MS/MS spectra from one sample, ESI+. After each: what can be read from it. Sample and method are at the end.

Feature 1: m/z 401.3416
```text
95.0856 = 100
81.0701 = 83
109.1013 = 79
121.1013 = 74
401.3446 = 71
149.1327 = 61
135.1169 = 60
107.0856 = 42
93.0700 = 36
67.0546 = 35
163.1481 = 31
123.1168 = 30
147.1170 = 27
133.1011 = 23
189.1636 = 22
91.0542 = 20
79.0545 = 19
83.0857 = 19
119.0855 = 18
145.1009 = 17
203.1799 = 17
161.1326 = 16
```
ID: No confident match or formula. tR 7.9 min.

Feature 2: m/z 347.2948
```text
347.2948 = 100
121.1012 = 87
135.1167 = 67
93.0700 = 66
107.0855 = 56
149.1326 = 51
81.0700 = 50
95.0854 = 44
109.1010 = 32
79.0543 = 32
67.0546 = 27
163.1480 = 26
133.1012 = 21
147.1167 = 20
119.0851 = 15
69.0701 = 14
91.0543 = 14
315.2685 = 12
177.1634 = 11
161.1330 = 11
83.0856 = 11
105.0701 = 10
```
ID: Ion formula C23H39O2+; adduct and structure open. tR 8.1 min.
Peak formulas, by exact mass: 67.0546 = C5H7+; 69.0701 = C5H9+; 79.0543 = C6H7+; 81.0700 = C6H9+; 83.0856 = C6H11+; 91.0543 = C7H7+; 93.0700 = C7H9+; 95.0854 = C7H11+; 105.0701 = C8H9+; 107.0855 = C8H11+; 109.1010 = C8H13+; 119.0851 = C9H11+; 149.1326 = C11H17+; 161.1330 = C12H17+; 163.1480 = C12H19+; 177.1634 = C13H21+; 315.2685 = C22H35O+ loss of CH4O; 347.2948 = precursor

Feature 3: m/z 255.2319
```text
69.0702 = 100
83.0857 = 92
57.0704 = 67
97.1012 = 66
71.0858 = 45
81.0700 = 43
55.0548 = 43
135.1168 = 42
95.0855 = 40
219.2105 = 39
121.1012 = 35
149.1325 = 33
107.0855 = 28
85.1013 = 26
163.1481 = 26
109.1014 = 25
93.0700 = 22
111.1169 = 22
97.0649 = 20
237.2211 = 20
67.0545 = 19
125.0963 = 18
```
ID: Ion formula C16H31O2+; adduct and structure open. tR 8.3 min.
Peak formulas, by exact mass: 55.0548 = C4H7+; 57.0704 = C4H9+; 67.0545 = C5H7+; 69.0702 = C5H9+; 71.0858 = C5H11+; 81.0700 = C6H9+; 83.0857 = C6H11+; 85.1013 = C6H13+; 93.0700 = C7H9+; 95.0855 = C7H11+; 97.0649 = C6H9O+; 97.1012 = C7H13+; 107.0855 = C8H11+; 109.1014 = C8H13+; 111.1169 = C8H15+; 125.0963 = C8H13O+; 219.2105 = C16H27+ loss of 2 H2O; 237.2211 = C16H29O+ loss of H2O

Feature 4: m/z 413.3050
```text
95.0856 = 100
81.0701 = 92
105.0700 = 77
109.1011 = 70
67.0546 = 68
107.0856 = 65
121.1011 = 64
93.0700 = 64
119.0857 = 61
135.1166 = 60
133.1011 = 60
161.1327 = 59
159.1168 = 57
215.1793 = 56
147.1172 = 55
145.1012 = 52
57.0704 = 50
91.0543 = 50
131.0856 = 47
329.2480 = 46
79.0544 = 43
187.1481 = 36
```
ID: Ion formula C27H41O3+; adduct and structure open. tR 7.9 min.
Peak formulas, by exact mass: 57.0704 = C4H9+; 67.0546 = C5H7+; 79.0544 = C6H7+; 81.0701 = C6H9+; 91.0543 = C7H7+; 93.0700 = C7H9+; 95.0856 = C7H11+; 105.0700 = C8H9+; 107.0856 = C8H11+; 109.1011 = C8H13+; 119.0857 = C9H11+; 131.0856 = C10H11+; 145.1012 = C11H13+; 159.1168 = C12H15+; 161.1327 = C12H17+; 187.1481 = C14H19+; 215.1793 = C16H23+; 329.2480 = C22H33O2+ loss of C5H8O

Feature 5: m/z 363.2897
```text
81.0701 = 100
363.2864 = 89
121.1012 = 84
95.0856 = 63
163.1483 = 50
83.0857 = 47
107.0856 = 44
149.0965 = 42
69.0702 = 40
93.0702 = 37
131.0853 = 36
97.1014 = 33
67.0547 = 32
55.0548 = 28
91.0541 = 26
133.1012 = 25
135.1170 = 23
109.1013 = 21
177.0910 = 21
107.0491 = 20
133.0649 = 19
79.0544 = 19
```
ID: No confident match or formula. tR 8.5 min.

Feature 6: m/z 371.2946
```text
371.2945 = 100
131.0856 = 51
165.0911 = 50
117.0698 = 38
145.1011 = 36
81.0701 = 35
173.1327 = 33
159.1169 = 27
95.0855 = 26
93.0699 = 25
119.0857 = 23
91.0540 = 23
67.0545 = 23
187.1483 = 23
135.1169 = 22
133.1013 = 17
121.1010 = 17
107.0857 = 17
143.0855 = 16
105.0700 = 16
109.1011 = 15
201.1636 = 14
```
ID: Ion formula C25H39O2+; adduct and structure open. tR 8.1 min.
Peak formulas, by exact mass: 67.0545 = C5H7+; 81.0701 = C6H9+; 91.0540 = C7H7+; 93.0699 = C7H9+; 95.0855 = C7H11+; 105.0700 = C8H9+; 107.0857 = C8H11+; 109.1011 = C8H13+; 117.0698 = C9H9+; 119.0857 = C9H11+; 131.0856 = C10H11+; 143.0855 = C11H11+; 145.1011 = C11H13+; 159.1169 = C12H15+; 165.0911 = C10H13O2+; 173.1327 = C13H17+; 187.1483 = C14H19+; 201.1636 = C15H21+; 371.2945 = precursor

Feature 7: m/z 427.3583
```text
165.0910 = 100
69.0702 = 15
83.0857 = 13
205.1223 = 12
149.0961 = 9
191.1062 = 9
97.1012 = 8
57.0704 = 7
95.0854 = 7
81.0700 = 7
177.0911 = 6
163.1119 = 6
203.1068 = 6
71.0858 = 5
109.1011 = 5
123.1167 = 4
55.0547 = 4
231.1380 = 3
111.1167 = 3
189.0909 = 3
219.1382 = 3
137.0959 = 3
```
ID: Ion formula C29H47O2+; adduct and structure open. Class: Prenol lipids. tR 8.3 min.
Peak formulas, by exact mass: 57.0704 = C4H9+; 69.0702 = C5H9+; 71.0858 = C5H11+; 81.0700 = C6H9+; 83.0857 = C6H11+; 95.0854 = C7H11+; 97.1012 = C7H13+; 109.1011 = C8H13+; 123.1167 = C9H15+; 149.0961 = C10H13O+; 163.1119 = C11H15O+; 165.0910 = C10H13O2+; 177.0911 = C11H13O2+; 191.1062 = C12H15O2+; 203.1068 = C13H15O2+; 205.1223 = C13H17O2+

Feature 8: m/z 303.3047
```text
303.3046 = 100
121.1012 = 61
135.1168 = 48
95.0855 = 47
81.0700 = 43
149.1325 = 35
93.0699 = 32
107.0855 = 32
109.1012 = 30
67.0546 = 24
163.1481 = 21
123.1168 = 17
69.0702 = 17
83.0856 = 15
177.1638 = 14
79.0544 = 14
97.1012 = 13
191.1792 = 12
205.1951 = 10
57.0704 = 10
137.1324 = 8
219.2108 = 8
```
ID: Ion formula C22H39+; adduct and structure open. tR 8.3 min.
Peak formulas, by exact mass: 57.0704 = C4H9+; 67.0546 = C5H7+; 69.0702 = C5H9+; 79.0544 = C6H7+; 81.0700 = C6H9+; 83.0856 = C6H11+; 93.0699 = C7H9+; 95.0855 = C7H11+; 97.1012 = C7H13+; 107.0855 = C8H11+; 109.1012 = C8H13+; 123.1168 = C9H15+; 137.1324 = C10H17+; 149.1325 = C11H17+; 163.1481 = C12H19+; 177.1638 = C13H21+; 191.1792 = C14H23+; 205.1951 = C15H25+ loss of C7H14; 219.2108 = C16H27+ loss of C6H12; 303.3046 = precursor

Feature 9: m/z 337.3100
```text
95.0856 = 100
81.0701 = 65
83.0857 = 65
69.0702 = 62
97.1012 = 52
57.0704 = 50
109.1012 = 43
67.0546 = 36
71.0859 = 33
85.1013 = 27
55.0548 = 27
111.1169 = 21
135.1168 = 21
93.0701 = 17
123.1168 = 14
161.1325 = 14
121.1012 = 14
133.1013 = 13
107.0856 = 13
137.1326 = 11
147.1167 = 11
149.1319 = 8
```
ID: Ion formula C22H41O2+; adduct and structure open. Class: Fatty Acyls. tR 8.4 min.
Peak formulas, by exact mass: 55.0548 = C4H7+; 57.0704 = C4H9+; 67.0546 = C5H7+; 69.0702 = C5H9+; 71.0859 = C5H11+; 81.0701 = C6H9+; 83.0857 = C6H11+; 85.1013 = C6H13+; 93.0701 = C7H9+; 95.0856 = C7H11+; 97.1012 = C7H13+; 107.0856 = C8H11+; 109.1012 = C8H13+; 111.1169 = C8H15+; 123.1168 = C9H15+; 137.1326 = C10H17+; 149.1319 = C11H17+; 161.1325 = C12H17+

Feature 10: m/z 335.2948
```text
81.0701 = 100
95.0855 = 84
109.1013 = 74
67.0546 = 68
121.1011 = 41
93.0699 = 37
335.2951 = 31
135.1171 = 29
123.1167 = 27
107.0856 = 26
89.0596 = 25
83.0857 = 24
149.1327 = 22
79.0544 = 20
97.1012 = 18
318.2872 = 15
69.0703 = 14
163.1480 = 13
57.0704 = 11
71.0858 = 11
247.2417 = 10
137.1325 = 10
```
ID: Ion formula C22H39O2+; adduct and structure open. tR 8.2 min.
Peak formulas, by exact mass: 57.0704 = C4H9+; 67.0546 = C5H7+; 69.0703 = C5H9+; 71.0858 = C5H11+; 79.0544 = C6H7+; 81.0701 = C6H9+; 83.0857 = C6H11+; 93.0699 = C7H9+; 95.0855 = C7H11+; 97.1012 = C7H13+; 107.0856 = C8H11+; 109.1013 = C8H13+; 123.1167 = C9H15+; 137.1325 = C10H17+; 149.1327 = C11H17+; 163.1480 = C12H19+; 247.2417 = C18H31+ loss of C4H8O2; 335.2951 = precursor

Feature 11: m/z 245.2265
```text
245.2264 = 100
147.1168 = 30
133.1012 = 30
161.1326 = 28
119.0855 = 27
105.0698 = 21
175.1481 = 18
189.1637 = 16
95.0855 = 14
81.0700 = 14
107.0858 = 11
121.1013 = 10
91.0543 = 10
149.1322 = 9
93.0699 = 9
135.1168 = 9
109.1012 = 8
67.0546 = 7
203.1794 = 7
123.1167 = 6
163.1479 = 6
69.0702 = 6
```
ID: Ion formula C18H29+; adduct and structure open. tR 8.0 min.
Peak formulas, by exact mass: 67.0546 = C5H7+; 69.0702 = C5H9+; 81.0700 = C6H9+; 91.0543 = C7H7+; 93.0699 = C7H9+; 95.0855 = C7H11+; 105.0698 = C8H9+; 107.0858 = C8H11+; 109.1012 = C8H13+; 119.0855 = C9H11+; 123.1167 = C9H15+; 149.1322 = C11H17+ loss of C7H12; 161.1326 = C12H17+ loss of C6H12; 163.1479 = C12H19+ loss of C6H10; 175.1481 = C13H19+ loss of C5H10; 189.1637 = C14H21+ loss of C4H8; 203.1794 = C15H23+ loss of C3H6; 245.2264 = precursor

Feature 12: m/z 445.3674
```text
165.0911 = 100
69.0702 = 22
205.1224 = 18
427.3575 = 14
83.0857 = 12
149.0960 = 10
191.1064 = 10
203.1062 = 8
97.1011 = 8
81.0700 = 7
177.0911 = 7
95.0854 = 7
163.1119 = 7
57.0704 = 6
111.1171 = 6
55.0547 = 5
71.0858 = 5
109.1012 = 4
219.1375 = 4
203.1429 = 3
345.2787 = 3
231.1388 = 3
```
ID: Ion formula C29H49O3+; adduct and structure open. tR 8.1 min.
Peak formulas, by exact mass: 55.0547 = C4H7+; 57.0704 = C4H9+; 69.0702 = C5H9+; 71.0858 = C5H11+; 81.0700 = C6H9+; 83.0857 = C6H11+; 95.0854 = C7H11+; 97.1011 = C7H13+; 109.1012 = C8H13+; 111.1171 = C8H15+; 149.0960 = C10H13O+; 163.1119 = C11H15O+; 165.0911 = C10H13O2+; 177.0911 = C11H13O2+; 191.1064 = C12H15O2+; 203.1062 = C13H15O2+; 205.1224 = C13H17O2+; 427.3575 = C29H47O2+ loss of H2O

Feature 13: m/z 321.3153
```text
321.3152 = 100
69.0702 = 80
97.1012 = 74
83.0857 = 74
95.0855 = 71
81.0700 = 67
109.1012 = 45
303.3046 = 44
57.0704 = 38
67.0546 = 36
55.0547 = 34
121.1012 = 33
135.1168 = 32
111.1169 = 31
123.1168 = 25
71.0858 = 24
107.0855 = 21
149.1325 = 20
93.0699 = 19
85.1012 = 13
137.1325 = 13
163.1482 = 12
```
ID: Ion formula C22H41O+; adduct and structure open. tR 8.3 min.
Peak formulas, by exact mass: 55.0547 = C4H7+; 57.0704 = C4H9+; 67.0546 = C5H7+; 69.0702 = C5H9+; 71.0858 = C5H11+; 81.0700 = C6H9+; 83.0857 = C6H11+; 85.1012 = C6H13+; 93.0699 = C7H9+; 95.0855 = C7H11+; 97.1012 = C7H13+; 107.0855 = C8H11+; 109.1012 = C8H13+; 111.1169 = C8H15+; 123.1168 = C9H15+; 137.1325 = C10H17+; 149.1325 = C11H17+; 163.1482 = C12H19+; 303.3046 = C22H39+ loss of H2O; 321.3152 = precursor

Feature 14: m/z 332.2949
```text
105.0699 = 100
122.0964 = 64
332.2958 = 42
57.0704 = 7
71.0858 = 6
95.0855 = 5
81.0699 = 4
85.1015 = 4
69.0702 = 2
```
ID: C22H38NO+; most likely C22H37NO as [M+H]+. No structure assigned. tR 8.1 min.
Ranked candidates for C22H37NO [M+H]+: phenylethylamide 331, CCCCCCCCCCCCCC(=O)NCCc1ccccc1 (0.30); something else (0.70)
Peak formulas, by exact mass: 57.0704 = C4H9+; 71.0858 = C5H11+; 95.0855 = C7H11+; 105.0699 = C8H9+; 122.0964 = C8H12N+; 332.2958 = precursor

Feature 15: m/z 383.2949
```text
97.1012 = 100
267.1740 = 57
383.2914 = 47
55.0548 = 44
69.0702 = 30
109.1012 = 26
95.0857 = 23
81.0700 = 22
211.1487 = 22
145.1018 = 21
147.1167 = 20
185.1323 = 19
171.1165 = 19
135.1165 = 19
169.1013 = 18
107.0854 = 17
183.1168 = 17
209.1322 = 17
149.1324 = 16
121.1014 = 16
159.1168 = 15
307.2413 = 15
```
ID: Ion formula C26H39O2+; adduct and structure open. tR 7.9 min.
Peak formulas, by exact mass: 55.0548 = C4H7+; 69.0702 = C5H9+; 81.0700 = C6H9+; 95.0857 = C7H11+; 97.1012 = C7H13+; 107.0854 = C8H11+; 109.1012 = C8H13+; 145.1018 = C11H13+; 149.1324 = C11H17+; 159.1168 = C12H15+; 169.1013 = C13H13+; 171.1165 = C13H15+; 183.1168 = C14H15+; 185.1323 = C14H17+; 209.1322 = C16H17+; 211.1487 = C16H19+; 267.1740 = C19H23O+; 307.2413 = C23H31+ loss of C3H8O2; 383.2914 = precursor

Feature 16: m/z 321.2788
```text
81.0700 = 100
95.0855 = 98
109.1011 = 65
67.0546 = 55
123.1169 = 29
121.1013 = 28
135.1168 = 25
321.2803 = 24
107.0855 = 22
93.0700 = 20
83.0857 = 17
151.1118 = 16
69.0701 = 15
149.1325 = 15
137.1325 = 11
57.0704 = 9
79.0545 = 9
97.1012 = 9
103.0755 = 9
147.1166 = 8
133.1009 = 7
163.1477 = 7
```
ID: Ion formula C21H37O2+; adduct and structure open. tR 7.9 min.
Peak formulas, by exact mass: 57.0704 = C4H9+; 67.0546 = C5H7+; 69.0701 = C5H9+; 79.0545 = C6H7+; 81.0700 = C6H9+; 83.0857 = C6H11+; 93.0700 = C7H9+; 95.0855 = C7H11+; 97.1012 = C7H13+; 103.0755 = C5H11O2+; 107.0855 = C8H11+; 109.1011 = C8H13+; 123.1169 = C9H15+; 137.1325 = C10H17+; 149.1325 = C11H17+; 151.1118 = C10H15O+; 163.1477 = C12H19+; 321.2803 = precursor

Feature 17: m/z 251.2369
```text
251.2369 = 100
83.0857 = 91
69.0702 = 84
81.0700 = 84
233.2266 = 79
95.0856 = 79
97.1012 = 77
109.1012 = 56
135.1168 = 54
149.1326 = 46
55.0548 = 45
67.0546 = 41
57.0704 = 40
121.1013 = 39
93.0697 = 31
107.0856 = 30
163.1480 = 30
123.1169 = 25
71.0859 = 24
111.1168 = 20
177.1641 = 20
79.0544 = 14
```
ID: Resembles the [M+H-H2O]+ spectrum of FA 18:1 (m/z 265.2526); the precursor differs by -CH2. (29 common, 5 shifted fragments) That gives C17H31O+. tR 8.1 min.
Peak formulas, by exact mass: 55.0548 = C4H7+; 57.0704 = C4H9+; 67.0546 = C5H7+; 69.0702 = C5H9+; 71.0859 = C5H11+; 79.0544 = C6H7+; 81.0700 = C6H9+; 83.0857 = C6H11+; 93.0697 = C7H9+; 95.0856 = C7H11+; 97.1012 = C7H13+; 107.0856 = C8H11+; 109.1012 = C8H13+; 111.1168 = C8H15+; 123.1169 = C9H15+; 149.1326 = C11H17+; 163.1480 = C12H19+ loss of C5H12O; 177.1641 = C13H21+ loss of C4H10O; 233.2266 = C17H29+ loss of H2O; 251.2369 = precursor

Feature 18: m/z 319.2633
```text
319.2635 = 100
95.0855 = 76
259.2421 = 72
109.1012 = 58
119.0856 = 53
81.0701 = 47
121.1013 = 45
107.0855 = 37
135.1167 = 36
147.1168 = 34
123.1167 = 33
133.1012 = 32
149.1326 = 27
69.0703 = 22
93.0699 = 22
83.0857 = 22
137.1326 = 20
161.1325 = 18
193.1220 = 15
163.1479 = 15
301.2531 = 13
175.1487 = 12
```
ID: C21H35O2+; most likely C21H34O2 as [M+H]+. No structure assigned. tR 8.1 min.
Ranked candidates for C21H34O2 [M+H]+: COC(=O)C1(C)CCCC2(C)C3CCC(C(C)C)=CC3CCC12 (0.15); something else (0.85)
Peak formulas, by exact mass: 69.0703 = C5H9+; 81.0701 = C6H9+; 83.0857 = C6H11+; 93.0699 = C7H9+; 95.0855 = C7H11+; 107.0855 = C8H11+; 109.1012 = C8H13+; 119.0856 = C9H11+; 123.1167 = C9H15+; 137.1326 = C10H17+; 149.1326 = C11H17+; 161.1325 = C12H17+; 163.1479 = C12H19+; 175.1487 = C13H19+; 193.1220 = C12H17O2+; 259.2421 = C19H31+ loss of C2H4O2; 301.2531 = C21H33O+ loss of H2O; 319.2635 = precursor

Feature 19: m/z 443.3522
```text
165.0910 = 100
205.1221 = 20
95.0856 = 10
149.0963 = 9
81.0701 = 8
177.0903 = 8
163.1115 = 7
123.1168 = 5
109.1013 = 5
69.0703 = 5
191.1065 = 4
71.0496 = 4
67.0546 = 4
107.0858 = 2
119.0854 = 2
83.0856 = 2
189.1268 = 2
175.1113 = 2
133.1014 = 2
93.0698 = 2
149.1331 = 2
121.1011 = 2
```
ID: Ion formula C29H47O3+; adduct and structure open. tR 8.4 min.
Peak formulas, by exact mass: 69.0703 = C5H9+; 81.0701 = C6H9+; 95.0856 = C7H11+; 109.1013 = C8H13+; 123.1168 = C9H15+; 149.0963 = C10H13O+; 163.1115 = C11H15O+; 165.0910 = C10H13O2+; 177.0903 = C11H13O2+; 191.1065 = C12H15O2+; 205.1221 = C13H17O2+

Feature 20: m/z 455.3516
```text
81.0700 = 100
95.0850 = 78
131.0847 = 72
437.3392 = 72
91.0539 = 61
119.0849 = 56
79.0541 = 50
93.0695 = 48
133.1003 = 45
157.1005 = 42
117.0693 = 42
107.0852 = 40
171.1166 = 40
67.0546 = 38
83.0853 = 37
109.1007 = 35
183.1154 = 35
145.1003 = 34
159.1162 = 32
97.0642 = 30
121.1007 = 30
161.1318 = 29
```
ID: Ion formula C30H47O3+; adduct and structure open. tR 8.0 min.
Ranked candidates for C30H48O4 [M+H-H2O]+: CCC=CCC=CCC=CCC=CCC=CCCCCCC(=O)OC(CCCCC)CC(=O)O (0.07); something else (0.93)
Peak formulas, by exact mass: 67.0546 = C5H7+; 79.0541 = C6H7+; 81.0700 = C6H9+; 83.0853 = C6H11+; 91.0539 = C7H7+; 93.0695 = C7H9+; 95.0850 = C7H11+; 97.0642 = C6H9O+; 107.0852 = C8H11+; 109.1007 = C8H13+; 117.0693 = C9H9+; 119.0849 = C9H11+; 131.0847 = C10H11+; 145.1003 = C11H13+; 157.1005 = C12H13+; 159.1162 = C12H15+; 161.1318 = C12H17+; 171.1166 = C13H15+

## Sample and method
Source given for the study: environmental samples
Mass spectrometer: Q Exactive
Method: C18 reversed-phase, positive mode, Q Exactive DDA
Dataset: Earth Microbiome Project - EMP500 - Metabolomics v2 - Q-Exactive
